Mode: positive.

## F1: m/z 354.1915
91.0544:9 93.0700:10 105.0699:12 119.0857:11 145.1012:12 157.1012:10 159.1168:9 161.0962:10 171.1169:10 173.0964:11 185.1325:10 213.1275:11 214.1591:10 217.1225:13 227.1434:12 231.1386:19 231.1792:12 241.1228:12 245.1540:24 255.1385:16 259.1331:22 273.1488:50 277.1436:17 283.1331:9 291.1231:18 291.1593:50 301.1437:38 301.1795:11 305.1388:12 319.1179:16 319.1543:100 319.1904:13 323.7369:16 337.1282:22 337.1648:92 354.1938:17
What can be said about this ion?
Likely formula C18H24O6 ([M+NH4]+, ion C18H28NO6+). Observed at 380 s.
Peak assignments: 354.1938 = C18H28NO6+ (precursor); 337.1648 = C18H25O6+ loss of NH3; 319.1543 = C18H23O5+ loss of H2O + NH3; 305.1388 = C17H21O5+ loss of CH7NO; 301.1437 = C18H21O4+ loss of 2 H2O + NH3; 291.1593 = C17H23O4+ loss of CH5NO2; 291.1231 = C16H19O5+ loss of C2H9NO; 283.1331 = C18H19O3+ loss of H9NO3; 277.1436 = C16H21O4+ loss of C2H7NO2; 273.1488 = C17H21O3+ loss of CH7NO3; 259.1331 = C16H19O3+ loss of C2H9NO3; 255.1385 = C17H19O2+ loss of CH9NO4; 245.1540 = C16H21O2+; 241.1228 = C16H17O2+; 231.1386 = C15H19O2+; 227.1434 = C16H19O+; 217.1225 = C14H17O2+; 214.1591 = C15H20N+; 213.1275 = C15H17O+; 185.1325 = C14H17+; 173.0964 = C12H13O+; 171.1169 = C13H15+; 161.0962 = C11H13O+; 159.1168 = C12H15+; 157.1012 = C12H13+; 119.0857 = C9H11+; 105.0699 = C8H9+; 93.0700 = C7H9+; 91.0544 = C7H7+

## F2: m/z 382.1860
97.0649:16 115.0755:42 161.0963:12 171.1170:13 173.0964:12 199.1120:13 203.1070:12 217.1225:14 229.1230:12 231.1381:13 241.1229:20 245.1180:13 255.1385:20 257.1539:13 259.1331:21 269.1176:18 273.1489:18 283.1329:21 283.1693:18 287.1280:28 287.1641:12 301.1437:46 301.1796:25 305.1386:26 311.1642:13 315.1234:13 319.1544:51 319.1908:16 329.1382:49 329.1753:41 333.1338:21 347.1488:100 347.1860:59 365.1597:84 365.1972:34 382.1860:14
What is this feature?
Likely formula C19H24O7 ([M+NH4]+, ion C19H28NO7+). Observed at 381 s.
Peak assignments: 382.1860 = C19H28NO7+ (precursor); 365.1597 = C19H25O7+ loss of NH3; 347.1488 = C19H23O6+ loss of H2O + NH3; 333.1338 = C18H21O6+ loss of CH7NO; 329.1382 = C19H21O5+ loss of 2 H2O + NH3; 319.1544 = C18H23O5+ loss of CH5NO2; 315.1234 = C18H19O5+ loss of CH9NO2; 305.1386 = C17H21O5+ loss of C2H7NO2; 301.1437 = C18H21O4+ loss of CH7NO3; 287.1641 = C18H23O3+ loss of CH5NO4; 287.1280 = C17H19O4+ loss of C2H9NO3; 283.1329 = C18H19O3+ loss of CH9NO4; 273.1489 = C17H21O3+; 269.1176 = C17H17O3+; 259.1331 = C16H19O3+; 257.1539 = C17H21O2+; 255.1385 = C17H19O2+; 245.1180 = C15H17O3+; 241.1229 = C16H17O2+; 231.1381 = C15H19O2+; 229.1230 = C15H17O2+; 217.1225 = C14H17O2+; 203.1070 = C13H15O2+; 199.1120 = C14H15O+; 173.0964 = C12H13O+; 171.1170 = C13H15+; 161.0963 = C11H13O+; 115.0755 = C6H11O2+; 97.0649 = C6H9O+

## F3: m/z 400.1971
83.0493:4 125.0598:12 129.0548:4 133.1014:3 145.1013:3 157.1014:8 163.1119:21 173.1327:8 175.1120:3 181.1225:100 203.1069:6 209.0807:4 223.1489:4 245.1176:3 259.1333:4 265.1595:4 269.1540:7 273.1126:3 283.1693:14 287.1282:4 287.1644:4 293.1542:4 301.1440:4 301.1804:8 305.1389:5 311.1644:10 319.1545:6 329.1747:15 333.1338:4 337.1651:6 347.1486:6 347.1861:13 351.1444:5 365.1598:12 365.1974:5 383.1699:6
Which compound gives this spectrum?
Likely formula C19H26O8 ([M+NH4]+, ion C19H30NO8+). Observed at 382 s.
Peak assignments: 383.1699 = C19H27O8+ loss of NH3; 365.1598 = C19H25O7+ loss of H2O + NH3; 351.1444 = C18H23O7+ loss of CH7NO; 347.1486 = C19H23O6+ loss of 2 H2O + NH3; 337.1651 = C18H25O6+ loss of CH5NO2; 333.1338 = C18H21O6+ loss of CH9NO2; 319.1545 = C18H23O5+ loss of CH7NO3; 305.1389 = C17H21O5+ loss of C2H9NO3; 287.1644 = C18H23O3+; 287.1282 = C17H19O4+; 269.1540 = C18H21O2+; 203.1069 = C13H15O2+; 181.1225 = C11H17O2+; 173.1327 = C13H17+; 163.1119 = C11H15O+; 157.1014 = C12H13+; 125.0598 = C7H9O2+

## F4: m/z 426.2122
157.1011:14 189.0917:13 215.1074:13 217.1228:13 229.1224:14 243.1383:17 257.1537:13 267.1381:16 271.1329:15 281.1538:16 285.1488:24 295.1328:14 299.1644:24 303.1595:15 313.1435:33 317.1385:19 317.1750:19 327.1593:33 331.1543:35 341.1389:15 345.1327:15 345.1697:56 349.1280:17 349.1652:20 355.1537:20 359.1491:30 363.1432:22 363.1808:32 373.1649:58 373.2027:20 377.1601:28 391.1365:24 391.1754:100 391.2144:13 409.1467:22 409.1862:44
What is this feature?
Likely formula C21H28O8 ([M+NH4]+, ion C21H32NO8+). Observed at 383 s.
Peak assignments: 409.1862 = C21H29O8+ loss of NH3; 391.1754 = C21H27O7+ loss of H2O + NH3; 377.1601 = C20H25O7+ loss of CH7NO; 373.1649 = C21H25O6+ loss of 2 H2O + NH3; 363.1808 = C20H27O6+ loss of CH5NO2; 363.1432 = C19H23O7+ loss of C2H9NO; 359.1491 = C20H23O6+ loss of CH9NO2; 355.1537 = C21H23O5+ loss of H9NO3; 349.1652 = C19H25O6+ loss of C2H7NO2; 349.1280 = C18H21O7+ loss of C3H11NO; 345.1697 = C20H25O5+ loss of CH7NO3; 345.1327 = C19H21O6+ loss of C2H11NO2; 341.1389 = C20H21O5+ loss of CH11NO3; 331.1543 = C19H23O5+ loss of C2H9NO3; 327.1593 = C20H23O4+ loss of CH9NO4; 317.1750 = C19H25O4+; 317.1385 = C18H21O5+; 313.1435 = C19H21O4+; 303.1595 = C18H23O4+; 299.1644 = C19H23O3+; 295.1328 = C19H19O3+; 285.1488 = C18H21O3+; 281.1538 = C19H21O2+; 267.1381 = C18H19O2+; 257.1537 = C17H21O2+; 243.1383 = C16H19O2+; 229.1224 = C15H17O2+; 217.1228 = C14H17O2+; 215.1074 = C14H15O2+; 189.0917 = C12H13O2+; 157.1011 = C12H13+

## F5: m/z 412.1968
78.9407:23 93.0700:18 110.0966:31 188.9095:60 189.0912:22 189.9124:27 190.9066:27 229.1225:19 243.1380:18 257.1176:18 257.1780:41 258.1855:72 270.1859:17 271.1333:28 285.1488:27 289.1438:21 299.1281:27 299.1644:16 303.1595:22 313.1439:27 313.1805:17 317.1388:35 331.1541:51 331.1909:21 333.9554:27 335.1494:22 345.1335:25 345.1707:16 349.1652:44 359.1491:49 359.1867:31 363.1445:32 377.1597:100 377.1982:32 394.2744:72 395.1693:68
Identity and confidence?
Ion formula C20H30NO8+; adduct and structure open. Observed at 383 s.
Peak assignments: 377.1597 = C20H25O7+ loss of H2O + NH3; 363.1445 = C19H23O7+ loss of CH7NO; 359.1491 = C20H23O6+ loss of 2 H2O + NH3; 349.1652 = C19H25O6+ loss of CH5NO2; 345.1335 = C19H21O6+ loss of CH9NO2; 335.1494 = C18H23O6+ loss of C2H7NO2; 331.1541 = C19H23O5+ loss of CH7NO3; 317.1388 = C18H21O5+ loss of C2H9NO3; 313.1439 = C19H21O4+ loss of CH9NO4; 303.1595 = C18H23O4+; 299.1644 = C19H23O3+; 299.1281 = C18H19O4+; 289.1438 = C17H21O4+; 285.1488 = C18H21O3+; 271.1333 = C17H19O3+; 270.1859 = C18H24NO+; 258.1855 = C17H24NO+; 257.1780 = C17H23NO+•; 243.1380 = C16H19O2+; 229.1225 = C15H17O2+; 189.0912 = C12H13O2+; 93.0700 = C7H9+

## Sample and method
Source given for the study: Ocean Environmental Samples
Mass spectrometer: Q Exactive
Method: Q Exactive LC-MS
Study: 220420 PlumesBlooms EnvMetabOrbi
Repository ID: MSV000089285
